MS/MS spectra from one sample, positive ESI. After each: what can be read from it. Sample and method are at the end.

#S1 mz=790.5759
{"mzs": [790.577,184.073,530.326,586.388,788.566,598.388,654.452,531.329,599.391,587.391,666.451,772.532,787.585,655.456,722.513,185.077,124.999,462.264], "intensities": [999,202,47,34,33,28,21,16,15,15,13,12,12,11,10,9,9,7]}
[M+H]+ of PC O-38:7, C46H80NO7P (rule-based lipid annotation). RT 1014 s.
Fragment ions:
m/z 790.577 precursor
m/z 722.513 C41H73NO7P+ loss of C5H8
m/z 184.073 C5H15NO4P+
m/z 124.999 C2H6O4P+

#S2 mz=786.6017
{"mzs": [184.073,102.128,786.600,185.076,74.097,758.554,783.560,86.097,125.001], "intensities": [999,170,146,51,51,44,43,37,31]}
Lipid: PC 36:2 (C44H84NO8P, [M+H]+). RT 1296 s.
Fragment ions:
m/z 786.600 precursor
m/z 184.073 C5H15NO4P+
m/z 102.128 C6H16N+
m/z 74.097 C4H12N+

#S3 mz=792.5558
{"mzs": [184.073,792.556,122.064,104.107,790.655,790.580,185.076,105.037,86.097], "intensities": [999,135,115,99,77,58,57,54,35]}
Ion formula C45H79NO8P+; adduct and structure open. Estimated probability 0.99. RT 1081 s.
Fragment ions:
m/z 792.556 precursor
m/z 184.073 C5H15NO4P+
m/z 104.107 C5H14NO+

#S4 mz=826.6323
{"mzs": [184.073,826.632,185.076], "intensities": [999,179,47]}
Ion formula C47H89NO8P+; adduct and structure open. Likely class: Glycerophospholipids. Estimated probability 0.99. RT 1056 s.
Fragment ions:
m/z 826.632 precursor
m/z 184.073 C5H15NO4P+

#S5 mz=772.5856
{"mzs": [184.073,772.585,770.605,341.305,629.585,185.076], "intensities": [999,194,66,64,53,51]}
Ion formula C43H83NO8P+; adduct and structure open. Likely class: Glycerophospholipids. Estimated probability 1.00. RT 1025 s.
Fragment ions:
m/z 772.585 precursor
m/z 629.585 C42H77O3+
m/z 341.305 C21H41O3+
m/z 184.073 C5H15NO4P+

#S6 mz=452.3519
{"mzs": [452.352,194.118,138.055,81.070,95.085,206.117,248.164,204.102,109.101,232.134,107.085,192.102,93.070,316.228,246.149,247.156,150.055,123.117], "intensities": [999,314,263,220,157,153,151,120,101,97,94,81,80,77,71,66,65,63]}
Level 4: C30H46NO2+. RT 1055 s.
Fragment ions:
m/z 452.352 precursor
m/z 316.228 C20H30NO2+
m/z 248.164 C15H22NO2+
m/z 247.156 C15H21NO2+•
m/z 246.149 C15H20NO2+
m/z 232.134 C14H18NO2+
m/z 206.117 C12H16NO2+
m/z 204.102 C12H14NO2+
m/z 194.118 C11H16NO2+
m/z 192.102 C11H14NO2+
m/z 150.055 C8H8NO2+
m/z 138.055 C7H8NO2+
m/z 123.117 C9H15+
m/z 109.101 C8H13+
m/z 107.085 C8H11+
m/z 95.085 C7H11+
m/z 93.070 C7H9+
m/z 81.070 C6H9+

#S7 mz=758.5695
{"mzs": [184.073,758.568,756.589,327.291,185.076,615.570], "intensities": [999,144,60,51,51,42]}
phosphatidylcholine; PC 34:2; C42H80NO8P; [M+H]+. RT 1015 s.
Fragment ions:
m/z 758.568 precursor
m/z 615.570 C41H75O3+
m/z 184.073 C5H15NO4P+

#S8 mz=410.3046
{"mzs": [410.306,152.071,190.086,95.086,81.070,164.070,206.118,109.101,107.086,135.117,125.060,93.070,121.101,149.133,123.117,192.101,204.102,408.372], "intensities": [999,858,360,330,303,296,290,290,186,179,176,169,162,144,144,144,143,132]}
C27H40NO2+; most likely C27H39NO2 as [M+H]+. No structure assigned. Likely class: Prenol lipids. Estimated probability 0.91. RT 977 s.
Fragment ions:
m/z 410.306 precursor
m/z 206.118 C12H16NO2+
m/z 204.102 C12H14NO2+
m/z 192.101 C11H14NO2+
m/z 190.086 C11H12NO2+
m/z 164.070 C9H10NO2+
m/z 152.071 C8H10NO2+
m/z 149.133 C11H17+
m/z 135.117 C10H15+
m/z 125.060 C7H9O2+
m/z 123.117 C9H15+
m/z 121.101 C9H13+
m/z 109.101 C8H13+
m/z 107.086 C8H11+
m/z 95.086 C7H11+
m/z 93.070 C7H9+
m/z 81.070 C6H9+

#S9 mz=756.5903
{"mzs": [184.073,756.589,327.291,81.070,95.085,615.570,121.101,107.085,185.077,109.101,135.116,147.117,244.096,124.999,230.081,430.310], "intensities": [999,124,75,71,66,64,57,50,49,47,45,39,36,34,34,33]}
Ion formula C43H83NO7P+; adduct and structure open. Likely class: Glycerophospholipids. Estimated probability 0.93. RT 1024 s.
Fragment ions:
m/z 756.589 precursor
m/z 615.570 C41H75O3+
m/z 184.073 C5H15NO4P+
m/z 135.116 C10H15+
m/z 121.101 C9H13+
m/z 109.101 C8H13+
m/z 107.085 C8H11+
m/z 95.085 C7H11+
m/z 81.070 C6H9+

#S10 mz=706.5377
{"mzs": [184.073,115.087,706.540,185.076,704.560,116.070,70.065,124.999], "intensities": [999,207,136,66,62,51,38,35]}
Lipid: PC 30:0 (C38H76NO8P, [M+H]+). RT 1487 s.
Fragment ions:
m/z 706.540 precursor
m/z 184.073 C5H15NO4P+
m/z 116.070 C5H10NO2+

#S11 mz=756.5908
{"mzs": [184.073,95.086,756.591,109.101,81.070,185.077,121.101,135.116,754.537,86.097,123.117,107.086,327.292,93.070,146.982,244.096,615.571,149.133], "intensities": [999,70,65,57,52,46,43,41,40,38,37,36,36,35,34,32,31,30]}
Ion formula C43H83NO7P+; adduct and structure open. Likely class: Glycerophospholipids. Estimated probability 0.93. RT 1300 s.
Fragment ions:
m/z 756.591 precursor
m/z 184.073 C5H15NO4P+
m/z 135.116 C10H15+
m/z 121.101 C9H13+
m/z 109.101 C8H13+
m/z 95.086 C7H11+
m/z 81.070 C6H9+

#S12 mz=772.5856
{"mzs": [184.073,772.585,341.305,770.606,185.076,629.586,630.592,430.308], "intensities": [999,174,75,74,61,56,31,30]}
Ion formula C43H83NO8P+; adduct and structure open. Likely class: Glycerophospholipids. Estimated probability 1.00. RT 990 s.
Fragment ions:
m/z 772.585 precursor
m/z 629.586 C42H77O3+
m/z 341.305 C21H41O3+
m/z 184.073 C5H15NO4P+

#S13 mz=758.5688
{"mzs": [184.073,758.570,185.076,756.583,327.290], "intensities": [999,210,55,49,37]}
phosphatidylcholine; PC 34:2; C42H80NO8P; [M+H]+. RT 982 s.
Fragment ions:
m/z 758.570 precursor
m/z 184.073 C5H15NO4P+

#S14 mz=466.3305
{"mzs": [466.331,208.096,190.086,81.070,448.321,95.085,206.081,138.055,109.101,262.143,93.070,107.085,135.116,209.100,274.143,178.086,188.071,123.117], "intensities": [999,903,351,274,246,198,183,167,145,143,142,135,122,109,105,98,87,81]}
Ion formula probably C30H44NO3+. Estimated probability 0.81. RT 985 s.
Fragment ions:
m/z 466.331 precursor
m/z 448.321 C30H42NO2+ loss of H2O
m/z 274.143 C16H20NO3+
m/z 262.143 C15H20NO3+
m/z 208.096 C11H14NO3+
m/z 206.081 C11H12NO3+
m/z 190.086 C11H12NO2+
m/z 188.071 C11H10NO2+
m/z 178.086 C10H12NO2+
m/z 138.055 C7H8NO2+
m/z 135.116 C10H15+
m/z 123.117 C9H15+
m/z 109.101 C8H13+
m/z 107.085 C8H11+
m/z 95.085 C7H11+
m/z 93.070 C7H9+
m/z 81.070 C6H9+

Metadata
Organism: Ircinia (sponge)
This injection: extract: dichloromethane-methanol (1:1); method: C18 reversed phase, positive ESI, Bruker ImpactII Qq-TOF; material: frozen sponge tissue; setting: Solomon Islands
Study: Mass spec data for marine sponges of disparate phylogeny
